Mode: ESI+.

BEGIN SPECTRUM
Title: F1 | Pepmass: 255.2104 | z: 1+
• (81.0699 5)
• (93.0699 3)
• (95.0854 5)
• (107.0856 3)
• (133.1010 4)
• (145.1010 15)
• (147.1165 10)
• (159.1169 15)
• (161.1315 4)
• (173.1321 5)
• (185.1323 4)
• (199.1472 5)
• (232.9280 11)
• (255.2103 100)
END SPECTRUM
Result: Ion formula C19H27+; adduct and structure open. Confidence 1.00. Retention time: 3.7 min.
Peak assignments: 255.2103 C19H27+ precursor; 199.1472 C15H19+ (loss of C4H8); 185.1323 C14H17+ (loss of C5H10); 173.1321 C13H17+ (loss of C6H10); 161.1315 C12H17+ (loss of C7H10); 159.1169 C12H15+ (loss of C7H12); 147.1165 C11H15+ (loss of C8H12); 145.1010 C11H13+ (loss of C8H14); 133.1010 C10H13+ (loss of C9H14); 107.0856 C8H11+ (loss of C11H16); 95.0854 C7H11+ (loss of C12H16); 93.0699 C7H9+ (loss of C12H18); 81.0699 C6H9+ (loss of C13H18)
Possible structures for C19H30O2 [M+H-2H2O]+ (probability): 0.21 CC12CCC3C(CCC4CC(O)CCC43C)C1=CCC2O; 0.10 CC12C=CCC1C1C(O)CC3CC(O)CCC3(C)C1CC2; 0.69 something else

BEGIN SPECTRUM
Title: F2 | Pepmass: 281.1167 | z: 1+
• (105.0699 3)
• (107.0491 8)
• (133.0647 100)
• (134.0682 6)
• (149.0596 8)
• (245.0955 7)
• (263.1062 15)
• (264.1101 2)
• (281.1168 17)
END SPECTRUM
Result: Ion formula C18H17O3+; adduct and structure open. Confidence 0.98. Retention time: 4.3 min.
Peak assignments: 281.1168 C18H17O3+ precursor; 263.1062 C18H15O2+ (loss of H2O); 245.0955 C18H13O+ (loss of 2 H2O); 149.0596 C9H9O2+ (loss of C9H8O); 133.0647 C9H9O+ (loss of C9H8O2); 107.0491 C7H7O+ (loss of C11H10O2)
Possible structures for C18H18O4 [M+H-H2O]+ (probability): 0.30 Enterolactone, O=C1OCC(Cc2cccc(O)c2)C1Cc1cccc(O)c1; 0.70 something else

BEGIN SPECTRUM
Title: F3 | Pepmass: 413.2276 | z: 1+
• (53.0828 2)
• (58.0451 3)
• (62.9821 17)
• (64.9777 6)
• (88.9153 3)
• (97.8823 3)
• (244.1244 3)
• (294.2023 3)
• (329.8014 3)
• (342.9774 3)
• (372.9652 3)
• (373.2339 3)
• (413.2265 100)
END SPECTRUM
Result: Unassigned. Retention time: 4.0 min.

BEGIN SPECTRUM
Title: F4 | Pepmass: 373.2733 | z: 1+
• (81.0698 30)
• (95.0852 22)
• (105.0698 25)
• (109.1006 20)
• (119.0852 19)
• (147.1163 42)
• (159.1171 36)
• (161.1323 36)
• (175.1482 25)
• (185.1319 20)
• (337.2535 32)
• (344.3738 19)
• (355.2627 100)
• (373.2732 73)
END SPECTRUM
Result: Ion formula C24H37O3+; adduct and structure open. Confidence 0.99. Retention time: 4.6 min.
Peak assignments: 373.2732 C24H37O3+ precursor; 355.2627 C24H35O2+ (loss of H2O); 337.2535 C24H33O+ (loss of 2 H2O); 185.1319 C14H17+ (loss of C10H20O3); 175.1482 C13H19+ (loss of C11H18O3); 161.1323 C12H17+; 159.1171 C12H15+; 147.1163 C11H15+; 119.0852 C9H11+; 109.1006 C8H13+; 105.0698 C8H9+; 95.0852 C7H11+; 81.0698 C6H9+

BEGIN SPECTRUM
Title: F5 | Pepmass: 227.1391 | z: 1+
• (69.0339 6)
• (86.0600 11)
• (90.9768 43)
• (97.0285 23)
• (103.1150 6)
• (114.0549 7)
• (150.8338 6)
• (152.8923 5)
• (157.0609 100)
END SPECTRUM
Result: Likely formula C11H18N2O3 ([M+H]+, ion C11H19N2O3+). Class: Azolidines. Confidence 0.96. Retention time: 4.1 min.
Peak assignments: 157.0609 C6H9N2O3+ (loss of C5H10); 114.0549 C5H8NO2+ (loss of C6H11NO); 97.0285 C5H5O2+ (loss of C6H14N2O); 86.0600 C4H8NO+ (loss of C7H11NO2); 69.0339 C4H5O+ (loss of C7H14N2O2)
Possible structures for C11H18N2O3 [M+H]+ (probability): 0.30 pentobarbital, CCCC(C)C1(CC)C(=O)NC(=O)NC1=O; 0.07 5-ethyl-5-pentan-3-yl-1,3-diazinane-2,4,6-trione, CCC(CC)C1(CC)C(=O)NC(=O)NC1=O; 0.04 Amobarbital, CCC1(CCC(C)C)C(=O)N=C(O)NC1=O; 0.03 5-ethyl-5-(2-methylbutan-2-yl)-1,3-diazinane-2,4,6-trione, CCC(C)(C)C1(CC)C(=O)NC(=O)NC1=O; 0.56 something else

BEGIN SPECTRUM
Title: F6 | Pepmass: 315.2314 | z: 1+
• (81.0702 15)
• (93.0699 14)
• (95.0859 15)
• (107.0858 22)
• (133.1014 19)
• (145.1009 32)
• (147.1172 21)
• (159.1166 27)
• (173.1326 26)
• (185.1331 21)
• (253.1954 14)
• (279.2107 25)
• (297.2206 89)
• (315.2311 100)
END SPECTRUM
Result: Ion formula C21H31O2+; adduct and structure open. Class: Steroids and steroid derivatives. Confidence 1.00. Retention time: 4.0 min.
Peak assignments: 315.2311 C21H31O2+ precursor; 297.2206 C21H29O+ (loss of H2O); 279.2107 C21H27+ (loss of 2 H2O); 253.1954 C19H25+ (loss of C2H6O2); 185.1331 C14H17+ (loss of C7H14O2); 173.1326 C13H17+ (loss of C8H14O2); 159.1166 C12H15+ (loss of C9H16O2); 147.1172 C11H15+ (loss of C10H16O2); 145.1009 C11H13+ (loss of C10H18O2); 133.1014 C10H13+ (loss of C11H18O2); 107.0858 C8H11+; 95.0859 C7H11+; 93.0699 C7H9+; 81.0702 C6H9+
Possible structures for C21H30O2 [M+H]+ (probability): 0.24 CC(=O)C1CCC2=C3CC=C4CC(O)CCC4(C)C3CCC21C; 0.76 something else

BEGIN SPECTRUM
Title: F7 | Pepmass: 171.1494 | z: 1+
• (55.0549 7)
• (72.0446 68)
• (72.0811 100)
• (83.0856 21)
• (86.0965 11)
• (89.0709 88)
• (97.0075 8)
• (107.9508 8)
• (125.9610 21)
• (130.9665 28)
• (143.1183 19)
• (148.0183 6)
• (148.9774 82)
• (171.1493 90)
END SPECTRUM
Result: Likely formula C9H18N2O ([M+H]+, ion C9H19N2O+). Confidence 0.96. Retention time: 2.2 min.
Peak assignments: 171.1493 C9H19N2O+ precursor; 143.1183 C7H15N2O+ (loss of C2H4); 89.0709 C3H9N2O+ (loss of C6H10); 86.0965 C5H12N+ (loss of C4H7NO); 83.0856 C6H11+ (loss of C3H8N2O); 72.0811 C4H10N+ (loss of C5H9NO); 72.0446 C3H6NO+ (loss of C6H13N); 55.0549 C4H7+ (loss of C5H12N2O)
Possible structures for C9H18N2O [M+H]+ (probability): 0.12 3-Cyclohexyl-1,1-dimethylurea, CN(C)C(=O)NC1CCCCC1; 0.88 something else

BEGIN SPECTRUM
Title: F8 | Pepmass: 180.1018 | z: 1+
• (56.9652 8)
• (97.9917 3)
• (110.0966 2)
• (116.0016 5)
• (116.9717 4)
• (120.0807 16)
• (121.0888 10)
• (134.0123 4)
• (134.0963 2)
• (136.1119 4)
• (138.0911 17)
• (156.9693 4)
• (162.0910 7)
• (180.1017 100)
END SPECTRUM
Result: Ion formula C10H14NO2+; adduct and structure open. Confidence 0.99. Retention time: 3.4 min.
Peak assignments: 180.1017 C10H14NO2+ precursor; 162.0910 C10H12NO+ (loss of H2O); 138.0911 C8H12NO+ (loss of C2H2O); 136.1119 C9H14N+ (loss of CO2); 134.0963 C9H12N+ (loss of CH2O2); 121.0888 C8H11N+•; 120.0807 C8H10N+ (loss of C2H4O2); 110.0966 C7H12N+ (loss of C3H2O2)

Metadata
Source: Rattus norvegicus
MS platform: Q Exactive
Sample metadata: method: C18 reverse phase, positive mode, Q Exactive; extract: 50% MeOH; material: cecum; setting: site NY
Study: CMI - SEED - Cecum Metabolomics
Keywords: rat, cecum, SEED, CMI
Repository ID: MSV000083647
